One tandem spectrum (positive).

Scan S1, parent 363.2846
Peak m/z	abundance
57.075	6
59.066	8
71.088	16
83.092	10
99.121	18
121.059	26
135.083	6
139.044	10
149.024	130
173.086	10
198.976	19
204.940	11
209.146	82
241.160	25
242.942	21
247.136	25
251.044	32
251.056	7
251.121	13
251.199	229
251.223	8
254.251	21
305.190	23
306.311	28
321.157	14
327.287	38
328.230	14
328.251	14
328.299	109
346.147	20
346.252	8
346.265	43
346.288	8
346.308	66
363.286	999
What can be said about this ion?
No confident match or formula. tR 3.5 min.

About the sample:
Organism or sample type: Mus musculus
This injection: material: dorsal root ganglia; strain: C57BL/6; treatment: high-fat diet plus streptozotocin; time: 16 weeks of age
Title: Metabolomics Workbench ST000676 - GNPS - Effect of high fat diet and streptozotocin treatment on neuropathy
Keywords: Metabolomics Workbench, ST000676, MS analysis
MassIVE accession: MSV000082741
